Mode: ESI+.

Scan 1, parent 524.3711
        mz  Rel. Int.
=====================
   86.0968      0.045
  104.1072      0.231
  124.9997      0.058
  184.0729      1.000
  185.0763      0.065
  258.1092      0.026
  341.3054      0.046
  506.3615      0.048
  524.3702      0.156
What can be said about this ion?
Fragments are those of a lysophosphatidylcholine. Mass fits LPC 18:0, C26H54NO7P, as [M+H]+. Branching and the place of the chain on the backbone are not determined. Elutes at 436 s.
Fragment ions: 86.0968 C5H12N+; 104.1072 C5H14NO+; 124.9997 C2H6O4P+; 184.0729 C5H15NO4P+; 341.3054 C21H41O3+ loss of C5H14NO4P; 524.3702 precursor

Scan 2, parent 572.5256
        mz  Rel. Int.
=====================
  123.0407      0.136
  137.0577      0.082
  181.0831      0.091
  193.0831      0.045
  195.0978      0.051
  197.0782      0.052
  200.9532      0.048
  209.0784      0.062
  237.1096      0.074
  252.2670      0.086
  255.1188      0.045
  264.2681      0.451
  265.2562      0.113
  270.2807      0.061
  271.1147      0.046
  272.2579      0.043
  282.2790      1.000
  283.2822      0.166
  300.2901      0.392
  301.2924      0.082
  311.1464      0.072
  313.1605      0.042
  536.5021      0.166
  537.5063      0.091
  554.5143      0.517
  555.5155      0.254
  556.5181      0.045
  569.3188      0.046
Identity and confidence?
C34H70NO5+; most likely C34H69NO5 as [M+H]+. No structure assigned. Confidence 0.97. Elutes at 596 s.
Fragment ions: 264.2681 C18H34N+; 272.2579 C16H34NO2+; 282.2790 C18H36NO+; 300.2901 C18H38NO2+; 536.5021 C34H66NO3+ loss of 2 H2O; 554.5143 C34H68NO4+ loss of H2O

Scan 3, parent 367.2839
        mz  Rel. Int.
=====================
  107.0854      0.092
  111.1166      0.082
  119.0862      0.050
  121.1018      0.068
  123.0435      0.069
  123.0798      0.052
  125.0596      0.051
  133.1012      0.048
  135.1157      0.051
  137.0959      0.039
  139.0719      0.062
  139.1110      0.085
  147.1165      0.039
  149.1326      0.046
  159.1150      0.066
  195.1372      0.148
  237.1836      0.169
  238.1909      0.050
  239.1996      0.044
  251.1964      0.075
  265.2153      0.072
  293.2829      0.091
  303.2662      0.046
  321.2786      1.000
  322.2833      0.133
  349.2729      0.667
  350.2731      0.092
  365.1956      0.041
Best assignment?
The ion is C22H39O4+. May be an in-source fragment. Confidence 1.00. Elutes at 420 s.
Fragment ions: 107.0854 C8H11+; 111.1166 C8H15+; 119.0862 C9H11+; 121.1018 C9H13+; 123.0435 C7H7O2+; 123.0798 C8H11O+; 125.0596 C7H9O2+; 133.1012 C10H13+; 135.1157 C10H15+; 139.1110 C9H15O+; 149.1326 C11H17+; 195.1372 C12H19O2+ loss of C10H20O2; 237.1836 C15H25O2+ loss of C7H14O2; 239.1996 C15H27O2+ loss of C7H12O2; 265.2153 C17H29O2+ loss of C5H10O2; 293.2829 C20H37O+ loss of C2H2O3; 321.2786 C21H37O2+ loss of CH2O2; 349.2729 C22H37O3+ loss of H2O

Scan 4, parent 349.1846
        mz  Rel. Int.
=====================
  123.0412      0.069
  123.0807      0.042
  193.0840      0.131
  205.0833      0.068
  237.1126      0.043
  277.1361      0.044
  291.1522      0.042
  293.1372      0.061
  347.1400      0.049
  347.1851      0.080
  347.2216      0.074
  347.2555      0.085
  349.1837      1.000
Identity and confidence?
No annotation. Elutes at 545 s.

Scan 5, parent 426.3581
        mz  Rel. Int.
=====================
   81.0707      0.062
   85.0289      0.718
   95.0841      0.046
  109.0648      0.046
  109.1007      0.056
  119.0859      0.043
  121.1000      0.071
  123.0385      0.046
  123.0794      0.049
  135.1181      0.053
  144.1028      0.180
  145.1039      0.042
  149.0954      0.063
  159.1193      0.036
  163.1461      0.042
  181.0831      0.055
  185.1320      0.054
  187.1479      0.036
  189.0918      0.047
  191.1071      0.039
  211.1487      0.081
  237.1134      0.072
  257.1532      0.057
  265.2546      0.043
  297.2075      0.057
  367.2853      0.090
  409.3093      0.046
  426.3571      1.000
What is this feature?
CAR 18:1, C25H47NO4, [M+H]+; acylcarnitine by its class-specific fragments. Elutes at 417 s.
Fragment ions: 85.0289 C4H5O2+; 109.0648 C7H9O+; 109.1007 C8H13+; 119.0859 C9H11+; 121.1000 C9H13+; 123.0794 C8H11O+; 149.0954 C10H13O+; 185.1320 C14H17+; 187.1479 C14H19+; 191.1071 C12H15O2+; 426.3571 precursor

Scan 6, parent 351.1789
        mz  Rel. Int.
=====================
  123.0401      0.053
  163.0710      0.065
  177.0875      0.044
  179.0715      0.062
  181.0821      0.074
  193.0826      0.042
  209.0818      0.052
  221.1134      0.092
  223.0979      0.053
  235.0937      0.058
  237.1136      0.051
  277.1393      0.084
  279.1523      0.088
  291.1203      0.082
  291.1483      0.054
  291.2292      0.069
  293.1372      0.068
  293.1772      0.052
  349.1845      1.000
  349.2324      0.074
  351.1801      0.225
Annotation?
No annotation. Elutes at 544 s.

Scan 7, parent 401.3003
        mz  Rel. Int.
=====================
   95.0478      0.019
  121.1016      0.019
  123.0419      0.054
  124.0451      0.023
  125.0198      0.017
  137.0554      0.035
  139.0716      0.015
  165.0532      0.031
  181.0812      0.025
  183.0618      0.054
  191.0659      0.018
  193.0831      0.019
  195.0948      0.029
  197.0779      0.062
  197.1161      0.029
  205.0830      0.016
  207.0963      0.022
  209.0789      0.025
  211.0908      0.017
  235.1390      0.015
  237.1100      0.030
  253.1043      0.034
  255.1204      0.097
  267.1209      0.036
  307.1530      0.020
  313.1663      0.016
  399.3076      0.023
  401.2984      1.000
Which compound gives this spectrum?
No confident match or formula. Elutes at 560 s.

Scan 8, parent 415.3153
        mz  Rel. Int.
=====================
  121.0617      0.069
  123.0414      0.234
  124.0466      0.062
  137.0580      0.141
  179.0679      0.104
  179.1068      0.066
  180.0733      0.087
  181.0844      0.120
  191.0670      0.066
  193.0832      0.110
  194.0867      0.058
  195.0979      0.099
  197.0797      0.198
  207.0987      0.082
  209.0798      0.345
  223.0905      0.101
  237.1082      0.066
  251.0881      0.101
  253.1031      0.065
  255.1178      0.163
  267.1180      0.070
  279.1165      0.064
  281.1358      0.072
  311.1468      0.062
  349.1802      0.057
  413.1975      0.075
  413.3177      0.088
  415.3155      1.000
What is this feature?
Unknown. Elutes at 578 s.

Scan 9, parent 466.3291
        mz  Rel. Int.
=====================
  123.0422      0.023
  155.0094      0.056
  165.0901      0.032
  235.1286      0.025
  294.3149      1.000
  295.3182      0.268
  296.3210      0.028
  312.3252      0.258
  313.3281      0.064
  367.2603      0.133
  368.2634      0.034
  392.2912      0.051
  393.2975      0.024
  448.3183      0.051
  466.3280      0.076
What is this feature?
C23H49NO6P+; most likely C23H48NO6P as [M+H]+. No structure assigned. Class: Glycerophospholipids. Confidence 0.96. Elutes at 436 s.
Chance of each structure for C23H48NO6P [M+H]+: CCCCCCCCC=CCCCCCCCCNCCOP(=O)(O)OCC(O)CO (in silico) 9%; other 91%
Fragment ions: 155.0094 C3H8O5P+; 294.3149 C20H40N+ loss of C3H9O6P; 312.3252 C20H42NO+ loss of C3H7O5P; 367.2603 C18H40O5P+ loss of C5H9NO; 392.2912 C20H43NO4P+ loss of C3H6O2; 448.3183 C23H47NO5P+ loss of H2O; 466.3280 precursor

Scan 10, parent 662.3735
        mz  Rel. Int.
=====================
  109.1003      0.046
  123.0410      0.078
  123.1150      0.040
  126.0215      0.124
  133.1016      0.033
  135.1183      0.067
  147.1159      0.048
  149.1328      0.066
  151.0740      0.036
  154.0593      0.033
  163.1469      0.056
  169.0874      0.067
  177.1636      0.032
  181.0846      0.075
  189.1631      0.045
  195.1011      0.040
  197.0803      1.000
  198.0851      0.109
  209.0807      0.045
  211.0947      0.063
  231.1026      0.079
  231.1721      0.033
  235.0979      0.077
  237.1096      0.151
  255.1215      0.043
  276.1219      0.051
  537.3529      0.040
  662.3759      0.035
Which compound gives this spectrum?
Unassigned. Elutes at 449 s.

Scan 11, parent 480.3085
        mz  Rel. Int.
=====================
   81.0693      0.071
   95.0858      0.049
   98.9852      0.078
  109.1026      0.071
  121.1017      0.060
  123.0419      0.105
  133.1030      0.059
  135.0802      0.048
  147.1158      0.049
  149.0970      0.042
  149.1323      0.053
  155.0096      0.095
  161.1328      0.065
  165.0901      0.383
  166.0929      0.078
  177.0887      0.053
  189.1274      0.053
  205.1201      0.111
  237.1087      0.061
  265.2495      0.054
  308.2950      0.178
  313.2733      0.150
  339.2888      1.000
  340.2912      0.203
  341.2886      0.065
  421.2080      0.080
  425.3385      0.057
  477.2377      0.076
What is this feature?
Fragments are those of a lysophosphatidylethanolamine. Mass fits LPE 18:1, C23H46NO7P, as [M+H]+. Elutes at 401 s.
Fragment ions: 81.0693 C6H9+; 95.0858 C7H11+; 121.1017 C9H13+; 135.0802 C9H11O+; 147.1158 C11H15+; 149.1323 C11H17+; 155.0096 C3H8O5P+; 161.1328 C12H17+; 165.0901 C10H13O2+; 189.1274 C13H17O+; 308.2950 C20H38NO+ loss of C3H9O6P; 313.2733 C19H37O3+ loss of C4H10NO4P; 339.2888 C21H39O3+ loss of C2H8NO4P

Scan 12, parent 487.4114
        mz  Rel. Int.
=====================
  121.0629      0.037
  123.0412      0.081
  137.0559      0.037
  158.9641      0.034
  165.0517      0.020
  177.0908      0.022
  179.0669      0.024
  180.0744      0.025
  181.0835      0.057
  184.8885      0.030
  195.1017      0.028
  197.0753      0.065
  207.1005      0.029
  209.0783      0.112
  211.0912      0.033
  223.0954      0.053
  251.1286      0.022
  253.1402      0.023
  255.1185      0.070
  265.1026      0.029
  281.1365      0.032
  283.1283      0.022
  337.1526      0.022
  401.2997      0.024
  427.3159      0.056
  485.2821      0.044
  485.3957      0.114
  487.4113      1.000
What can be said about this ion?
No annotation. Elutes at 564 s.

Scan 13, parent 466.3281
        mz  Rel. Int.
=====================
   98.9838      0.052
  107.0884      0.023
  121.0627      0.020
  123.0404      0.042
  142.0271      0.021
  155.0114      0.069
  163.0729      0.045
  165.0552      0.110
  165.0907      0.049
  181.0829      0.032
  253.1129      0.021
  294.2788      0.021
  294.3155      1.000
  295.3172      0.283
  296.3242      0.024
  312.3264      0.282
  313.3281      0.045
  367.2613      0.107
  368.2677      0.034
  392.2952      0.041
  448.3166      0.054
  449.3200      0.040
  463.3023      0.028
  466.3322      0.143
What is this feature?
C23H49NO6P+; most likely C23H48NO6P as [M+H]+. No structure assigned. Class: Glycerophospholipids. Confidence 0.95. Elutes at 435 s.
Chance of each structure for C23H48NO6P [M+H]+: CCCCCCCCC=CCCCCCCCCNCCOP(=O)(O)OCC(O)CO (in silico) 9%; other 91%
Fragment ions: 98.9838 H4O4P+; 165.0552 C9H9O3+; 165.0907 C10H13O2+; 294.3155 C20H40N+ loss of C3H9O6P; 312.3264 C20H42NO+ loss of C3H7O5P; 367.2613 C18H40O5P+ loss of C5H9NO; 448.3166 C23H47NO5P+ loss of H2O; 466.3322 precursor

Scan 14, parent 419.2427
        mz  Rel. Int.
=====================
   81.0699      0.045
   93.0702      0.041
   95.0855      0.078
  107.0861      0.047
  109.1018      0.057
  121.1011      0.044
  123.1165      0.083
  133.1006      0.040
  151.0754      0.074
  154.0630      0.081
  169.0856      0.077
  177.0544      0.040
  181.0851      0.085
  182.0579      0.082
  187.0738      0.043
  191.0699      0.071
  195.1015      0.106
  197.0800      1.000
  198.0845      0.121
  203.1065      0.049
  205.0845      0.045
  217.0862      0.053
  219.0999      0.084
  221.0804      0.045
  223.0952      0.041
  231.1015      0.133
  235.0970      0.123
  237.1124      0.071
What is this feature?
The ion is C24H35O6+. Class: Prenol lipids. Confidence 0.99. Elutes at 413 s.
Fragment ions: 81.0699 C6H9+; 93.0702 C7H9+; 95.0855 C7H11+; 107.0861 C8H11+; 109.1018 C8H13+; 121.1011 C9H13+; 123.1165 C9H15+; 151.0754 C9H11O2+; 169.0856 C9H13O3+; 177.0544 C10H9O3+; 181.0851 C10H13O3+; 191.0699 C11H11O3+; 195.1015 C11H15O3+; 197.0800 C10H13O4+; 203.1065 C13H15O2+; 205.0845 C12H13O3+; 217.0862 C13H13O3+; 221.0804 C12H13O4+ loss of C12H22O2; 223.0952 C12H15O4+ loss of C12H20O2; 231.1015 C14H15O3+ loss of C10H20O3; 237.1124 C13H17O4+ loss of C11H18O2

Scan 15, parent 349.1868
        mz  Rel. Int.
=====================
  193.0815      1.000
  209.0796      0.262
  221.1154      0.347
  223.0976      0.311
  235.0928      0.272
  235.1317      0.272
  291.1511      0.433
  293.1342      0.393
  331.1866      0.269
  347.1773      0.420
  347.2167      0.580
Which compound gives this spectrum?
No confident match or formula. Elutes at 534 s.

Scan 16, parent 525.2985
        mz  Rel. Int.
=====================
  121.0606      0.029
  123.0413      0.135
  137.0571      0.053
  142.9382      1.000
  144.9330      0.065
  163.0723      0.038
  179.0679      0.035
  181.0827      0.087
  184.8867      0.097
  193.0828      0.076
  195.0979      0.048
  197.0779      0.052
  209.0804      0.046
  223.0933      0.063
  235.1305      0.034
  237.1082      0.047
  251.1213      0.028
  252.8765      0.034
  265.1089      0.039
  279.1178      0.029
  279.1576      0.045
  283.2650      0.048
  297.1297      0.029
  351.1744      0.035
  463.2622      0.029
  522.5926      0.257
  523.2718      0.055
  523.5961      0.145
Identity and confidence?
Unknown. Elutes at 557 s.

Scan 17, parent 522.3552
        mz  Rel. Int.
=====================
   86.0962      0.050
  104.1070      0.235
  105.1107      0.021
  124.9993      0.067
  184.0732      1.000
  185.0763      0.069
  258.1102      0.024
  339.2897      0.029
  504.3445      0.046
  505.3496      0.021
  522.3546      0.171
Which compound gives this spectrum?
[M+H]+ of LPC 18:1, C26H52NO7P (rule-based lipid annotation). Double-bond position and branching are not determined. Elutes at 408 s.
Fragment ions: 86.0962 C5H12N+; 104.1070 C5H14NO+; 124.9993 C2H6O4P+; 184.0732 C5H15NO4P+; 504.3445 C26H51NO6P+ loss of H2O; 522.3546 precursor

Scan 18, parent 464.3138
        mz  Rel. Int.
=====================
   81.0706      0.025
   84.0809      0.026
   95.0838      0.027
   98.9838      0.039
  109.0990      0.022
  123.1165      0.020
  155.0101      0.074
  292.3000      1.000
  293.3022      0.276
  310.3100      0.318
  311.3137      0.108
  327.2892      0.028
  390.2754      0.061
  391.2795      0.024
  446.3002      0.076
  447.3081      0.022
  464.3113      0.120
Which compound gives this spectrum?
C23H47NO6P+; most likely C23H46NO6P as [M+H]+. No structure assigned. Confidence 0.98. Elutes at 410 s.
Chance of each structure for C23H46NO6P [M+H]+: CCCCCC=CCC=CCCCCCCCCNCCOP(=O)(O)OCC(O)CO (in silico) 14%; other 86%
Fragment ions: 155.0101 C3H8O5P+; 292.3000 C20H38N+ loss of C3H9O6P; 310.3100 C20H40NO+ loss of C3H7O5P; 390.2754 C20H41NO4P+ loss of C3H6O2; 464.3113 precursor

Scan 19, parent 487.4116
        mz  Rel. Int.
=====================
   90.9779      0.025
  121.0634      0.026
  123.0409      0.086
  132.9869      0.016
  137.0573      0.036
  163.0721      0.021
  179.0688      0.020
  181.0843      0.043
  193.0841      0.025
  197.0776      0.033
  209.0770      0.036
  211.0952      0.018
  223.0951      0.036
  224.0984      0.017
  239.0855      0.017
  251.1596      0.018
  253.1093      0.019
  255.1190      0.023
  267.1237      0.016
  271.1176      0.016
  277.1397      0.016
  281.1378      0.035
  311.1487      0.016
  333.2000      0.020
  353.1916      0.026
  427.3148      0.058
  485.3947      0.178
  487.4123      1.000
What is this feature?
No confident match or formula. Elutes at 560 s.

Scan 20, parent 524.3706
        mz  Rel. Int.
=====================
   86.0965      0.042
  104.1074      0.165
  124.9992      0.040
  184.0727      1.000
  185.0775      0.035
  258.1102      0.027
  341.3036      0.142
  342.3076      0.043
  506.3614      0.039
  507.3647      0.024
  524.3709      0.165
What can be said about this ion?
Level 3: LPC 18:0 | C26H54NO7P | [M+H]+. Elutes at 433 s.
Fragment ions: 86.0965 C5H12N+; 104.1074 C5H14NO+; 184.0727 C5H15NO4P+; 341.3036 C21H41O3+ loss of C5H14NO4P; 524.3709 precursor

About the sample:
Source: Mus musculus
Mass spectrometer: maXis
Preparation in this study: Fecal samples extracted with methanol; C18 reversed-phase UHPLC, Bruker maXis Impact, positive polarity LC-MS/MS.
Material: feces
Extract: methanol
Method: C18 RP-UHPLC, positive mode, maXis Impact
Title: SEED Mouse Fecal
Tags: mouse, fecal, SEED
Repository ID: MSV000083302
